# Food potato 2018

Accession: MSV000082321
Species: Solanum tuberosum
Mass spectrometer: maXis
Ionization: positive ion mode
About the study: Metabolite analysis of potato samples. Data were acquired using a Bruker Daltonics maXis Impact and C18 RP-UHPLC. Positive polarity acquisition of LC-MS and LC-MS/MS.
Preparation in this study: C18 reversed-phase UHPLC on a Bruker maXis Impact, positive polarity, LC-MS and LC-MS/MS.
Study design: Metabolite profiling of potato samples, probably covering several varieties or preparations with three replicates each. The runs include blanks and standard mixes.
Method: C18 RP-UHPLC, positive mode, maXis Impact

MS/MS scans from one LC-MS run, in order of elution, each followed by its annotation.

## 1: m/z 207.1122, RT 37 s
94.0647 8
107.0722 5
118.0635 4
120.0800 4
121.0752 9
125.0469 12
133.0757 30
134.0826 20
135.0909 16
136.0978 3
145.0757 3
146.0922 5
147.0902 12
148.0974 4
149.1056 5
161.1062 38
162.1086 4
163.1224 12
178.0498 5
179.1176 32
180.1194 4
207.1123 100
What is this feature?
Ion C11H15N2O2+, likely [M+H]+ of C11H14N2O2; structure open. (p = 0.99).
Fragment ions: 94.0647 C6H8N+ | 118.0635 C8H8N+ | 120.0800 C8H10N+ | 121.0752 C7H9N2+ | 133.0757 C8H9N2+ | 135.0909 C8H11N2+ | 145.0757 C9H9N2+ | 147.0902 C9H11N2+ | 149.1056 C9H13N2+ | 161.1062 C10H13N2+ | 163.1224 C10H15N2+ | 179.1176 C10H15N2O+ | 207.1123 C11H15N2O2+ (precursor)

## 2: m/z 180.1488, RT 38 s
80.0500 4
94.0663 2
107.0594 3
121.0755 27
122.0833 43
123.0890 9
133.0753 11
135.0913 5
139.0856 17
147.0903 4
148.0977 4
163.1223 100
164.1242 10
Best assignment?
Ion C10H18N3+, likely [M+H]+ of C10H17N3; structure open. (p = 0.95).
Fragment ions: 121.0755 C7H9N2+ | 135.0913 C8H11N2+ | 163.1223 C10H15N2+

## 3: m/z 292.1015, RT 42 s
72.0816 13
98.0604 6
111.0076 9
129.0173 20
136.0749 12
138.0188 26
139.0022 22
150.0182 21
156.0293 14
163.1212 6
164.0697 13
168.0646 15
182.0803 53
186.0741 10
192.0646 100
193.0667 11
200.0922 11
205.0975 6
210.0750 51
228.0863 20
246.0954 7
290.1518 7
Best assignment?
The ion is C11H18NO8+. Class: Carboxylic acids and derivatives. (p = 1.00).
Fragment ions: 72.0816 C4H10N+ | 98.0604 C5H8NO+ | 111.0076 C5H3O3+ | 129.0173 C5H5O4+ | 136.0749 C8H10NO+ | 138.0188 C6H4NO3+ | 150.0182 C7H4NO3+ | 156.0293 C6H6NO4+ | 164.0697 C9H10NO2+ | 168.0646 C8H10NO3+ | 182.0803 C9H12NO3+ | 186.0741 C8H12NO4+ | 192.0646 C10H10NO3+ | 200.0922 C9H14NO4+ | 210.0750 C10H12NO4+ | 228.0863 C10H14NO5+ | 246.0954 C10H16NO6+

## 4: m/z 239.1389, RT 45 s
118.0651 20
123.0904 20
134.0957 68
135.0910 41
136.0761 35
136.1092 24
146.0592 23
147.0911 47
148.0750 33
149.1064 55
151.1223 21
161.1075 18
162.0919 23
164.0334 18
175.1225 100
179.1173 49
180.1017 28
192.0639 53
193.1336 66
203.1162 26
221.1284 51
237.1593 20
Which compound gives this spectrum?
Ion C12H19N2O3+, likely [M+H]+ of C12H18N2O3; structure open. (p = 0.80).
Fragment ions: 118.0651 C8H8N+ | 123.0904 C7H11N2+ | 134.0957 C9H12N+ | 135.0910 C8H11N2+ | 136.0761 C8H10NO+ | 146.0592 C9H8NO+ | 147.0911 C9H11N2+ | 148.0750 C9H10NO+ | 149.1064 C9H13N2+ | 151.1223 C9H15N2+ | 161.1075 C10H13N2+ | 162.0919 C10H12NO+ | 175.1225 C11H15N2+ | 179.1173 C10H15N2O+ | 180.1017 C10H14NO2+ | 193.1336 C11H17N2O+ | 203.1162 C12H15N2O+ | 221.1284 C12H17N2O2+

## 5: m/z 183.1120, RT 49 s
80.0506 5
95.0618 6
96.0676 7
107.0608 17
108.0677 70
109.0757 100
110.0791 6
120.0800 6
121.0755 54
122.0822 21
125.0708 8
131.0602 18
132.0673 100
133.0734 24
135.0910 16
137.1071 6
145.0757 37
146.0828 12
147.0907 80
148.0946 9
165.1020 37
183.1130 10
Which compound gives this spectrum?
Ion C9H15N2O2+, likely [M+H]+ of C9H14N2O2; structure open. Class: Diazines. (p = 0.98).
Fragment ions: 107.0608 C6H7N2+ | 109.0757 C6H9N2+ | 120.0800 C8H10N+ | 121.0755 C7H9N2+ | 125.0708 C6H9N2O+ | 131.0602 C8H7N2+ | 135.0910 C8H11N2+ | 137.1071 C8H13N2+ | 147.0907 C9H11N2+ | 165.1020 C9H13N2O+ | 183.1130 C9H15N2O2+ (precursor)

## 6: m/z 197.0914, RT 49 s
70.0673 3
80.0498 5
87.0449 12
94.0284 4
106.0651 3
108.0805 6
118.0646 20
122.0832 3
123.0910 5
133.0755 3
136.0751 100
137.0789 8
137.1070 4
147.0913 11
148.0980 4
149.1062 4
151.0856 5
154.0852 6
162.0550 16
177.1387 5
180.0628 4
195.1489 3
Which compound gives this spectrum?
Ion C9H13N2O3+, likely [M+H]+ of C9H12N2O3; structure open. (p = 0.89).
Fragment ions: 80.0498 C5H6N+ | 87.0449 C4H7O2+ | 94.0284 C5H4NO+ | 108.0805 C7H10N+ | 118.0646 C8H8N+ | 123.0910 C7H11N2+ | 136.0751 C8H10NO+ | 151.0856 C8H11N2O+ | 154.0852 C8H12NO2+ | 162.0550 C9H8NO2+

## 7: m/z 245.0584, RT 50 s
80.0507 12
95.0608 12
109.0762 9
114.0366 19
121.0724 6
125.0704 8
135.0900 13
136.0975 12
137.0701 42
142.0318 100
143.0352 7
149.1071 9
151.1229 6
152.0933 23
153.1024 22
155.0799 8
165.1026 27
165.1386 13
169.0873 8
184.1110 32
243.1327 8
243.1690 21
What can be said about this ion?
Ion C9H13N2O4S+, likely [M+H]+ of C9H12N2O4S; structure open. Class: Carboxylic acids and derivatives. (p = 0.95).
Fragment ions: 95.0608 C5H7N2+ | 109.0762 C6H9N2+ | 114.0366 C5H8NS+ | 125.0704 C6H9N2O+ | 135.0900 C8H11N2+ | 137.0701 C7H9N2O+ | 142.0318 C6H8NOS+ | 149.1071 C9H13N2+ | 153.1024 C8H13N2O+ | 155.0799 C7H11N2O2+ | 165.1026 C9H13N2O+

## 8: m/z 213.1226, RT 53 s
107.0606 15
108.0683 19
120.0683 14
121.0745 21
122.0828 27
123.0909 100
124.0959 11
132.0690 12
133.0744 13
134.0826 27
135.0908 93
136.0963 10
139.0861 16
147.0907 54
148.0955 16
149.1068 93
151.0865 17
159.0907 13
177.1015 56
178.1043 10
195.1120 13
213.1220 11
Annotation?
Ion C10H17N2O3+, likely [M+H]+ of C10H16N2O3; structure open. Class: Diazines. (p = 0.98).
Fragment ions: 107.0606 C6H7N2+ | 121.0745 C7H9N2+ | 123.0909 C7H11N2+ | 133.0744 C8H9N2+ | 135.0908 C8H11N2+ | 139.0861 C7H11N2O+ | 147.0907 C9H11N2+ | 149.1068 C9H13N2+ | 151.0865 C8H11N2O+ | 159.0907 C10H11N2+ | 177.1015 C10H13N2O+ | 195.1120 C10H15N2O2+ | 213.1220 C10H17N2O3+ (precursor)
Chance of each structure for C10H16N2O3 [M+H]+: 4-(5,6-dimethylpyrazin-2-yl)butane-1,2,3-triol, Cc1ncc(CC(O)C(O)CO)nc1C, p=0.13 | Cc1cnc(C)c(CC(O)C(O)CO)n1 (in silico), p=0.06 | Cc1cnc(CC(O)C(O)CO)c(C)n1 (in silico), p=0.03 | not listed, p=0.78
